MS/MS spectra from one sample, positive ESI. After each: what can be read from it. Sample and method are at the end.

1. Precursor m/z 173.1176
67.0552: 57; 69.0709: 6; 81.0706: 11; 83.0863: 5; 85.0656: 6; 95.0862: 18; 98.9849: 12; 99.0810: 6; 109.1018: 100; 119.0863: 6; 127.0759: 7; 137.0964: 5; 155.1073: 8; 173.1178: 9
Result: Level 3: related to FA 9:2, with +H2O (+18.0106 Da). That gives C9H17O3+. Reads as water added: a hydrated form, or a less dehydrated ion of the same compound. The scaffold is a hypothesis. Retention time: 1074 s.
Peak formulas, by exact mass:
- 173.1178 precursor
- 155.1073 C9H15O2+ loss of H2O
- 137.0964 C9H13O+ loss of 2 H2O
- 127.0759 C7H11O2+ loss of C2H6O
- 119.0863 C9H11+ loss of 3 H2O
- 109.1018 C8H13+ loss of CH2O2 + H2O
- 99.0810 C6H11O+ loss of C3H6O2
- 95.0862 C7H11+ loss of C2H6O3
- 85.0656 C5H9O+ loss of C4H8O2
- 83.0863 C6H11+ loss of C3H6O3
- 81.0706 C6H9+ loss of C3H8O3
- 69.0709 C5H9+
- 67.0552 C5H7+

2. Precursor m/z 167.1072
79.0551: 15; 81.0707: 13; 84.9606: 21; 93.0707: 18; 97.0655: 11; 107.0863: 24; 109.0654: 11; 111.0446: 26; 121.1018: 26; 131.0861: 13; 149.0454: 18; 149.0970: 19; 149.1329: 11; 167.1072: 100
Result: The ion is C10H15O2+. (p = 1.00). Retention time: 1074 s.
Peak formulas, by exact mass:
- 167.1072 precursor
- 149.0970 C10H13O+ loss of H2O
- 131.0861 C10H11+ loss of 2 H2O
- 121.1018 C9H13+ loss of CH2O2
- 111.0446 C6H7O2+ loss of C4H8
- 109.0654 C7H9O+ loss of C3H6O
- 107.0863 C8H11+ loss of C2H4O2
- 97.0655 C6H9O+ loss of C4H6O
- 93.0707 C7H9+ loss of C3H6O2
- 81.0707 C6H9+ loss of C4H6O2
- 79.0551 C6H7+ loss of C4H8O2

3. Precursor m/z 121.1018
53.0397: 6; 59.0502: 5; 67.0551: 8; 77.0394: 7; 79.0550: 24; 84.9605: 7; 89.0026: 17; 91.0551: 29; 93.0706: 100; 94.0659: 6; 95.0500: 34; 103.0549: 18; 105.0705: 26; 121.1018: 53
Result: The ion is C9H13+. (p = 1.00). Retention time: 1075 s.
Chance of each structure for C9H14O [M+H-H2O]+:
- 0.06 2-methylocta-3,5,7-trien-2-ol, C=CC=CC=CC(C)(C)O
- 0.06 nona-3,5,7-trien-2-ol, CC=CC=CC=CC(C)O
- 0.04 2,6-dimethylhept-5-en-3-yn-2-ol, CC(C)=CC#CC(C)(C)O
- 0.84 something else
Peak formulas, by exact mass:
- 121.1018 precursor
- 105.0705 C8H9+ loss of CH4
- 93.0706 C7H9+ loss of C2H4
- 91.0551 C7H7+ loss of C2H6
- 79.0550 C6H7+ loss of C3H6
- 77.0394 C6H5+ loss of C3H8
- 67.0551 C5H7+ loss of C4H6
- 53.0397 C4H5+ loss of C5H8

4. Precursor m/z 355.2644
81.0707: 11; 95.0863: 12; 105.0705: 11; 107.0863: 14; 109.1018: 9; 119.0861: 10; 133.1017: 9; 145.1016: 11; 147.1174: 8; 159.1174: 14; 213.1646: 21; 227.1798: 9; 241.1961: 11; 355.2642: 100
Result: The ion is C24H35O2+. Likely class: Steroids and steroid derivatives. (p = 1.00). Retention time: 1075 s.
Peak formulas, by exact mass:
- 355.2642 precursor
- 241.1961 C18H25+
- 227.1798 C17H23+
- 213.1646 C16H21+
- 159.1174 C12H15+
- 147.1174 C11H15+
- 145.1016 C11H13+
- 133.1017 C10H13+
- 119.0861 C9H11+
- 109.1018 C8H13+
- 107.0863 C8H11+
- 105.0705 C8H9+
- 95.0863 C7H11+
- 81.0707 C6H9+

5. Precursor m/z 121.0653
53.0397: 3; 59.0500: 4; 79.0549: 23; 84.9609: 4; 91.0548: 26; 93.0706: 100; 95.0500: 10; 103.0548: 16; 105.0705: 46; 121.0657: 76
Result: The ion is C8H9O+. Likely class: Benzene and substituted derivatives. (p = 1.00). Retention time: 1077 s.
Peak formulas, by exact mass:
- 121.0657 precursor
- 103.0548 C8H7+ loss of H2O
- 95.0500 C6H7O+ loss of C2H2
- 93.0706 C7H9+ loss of CO
- 91.0548 C7H7+ loss of CH2O
- 79.0549 C6H7+ loss of C2H2O

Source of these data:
Organism: Mus musculus
MS platform: Q-Exactive
Study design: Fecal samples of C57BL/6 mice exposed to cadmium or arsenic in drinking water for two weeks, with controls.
Material: feces
Strain: C57BL/6
Time: 2 weeks exposure
Medium: drinking water
Method: nanoLC Q-Exactive positive DDA
Data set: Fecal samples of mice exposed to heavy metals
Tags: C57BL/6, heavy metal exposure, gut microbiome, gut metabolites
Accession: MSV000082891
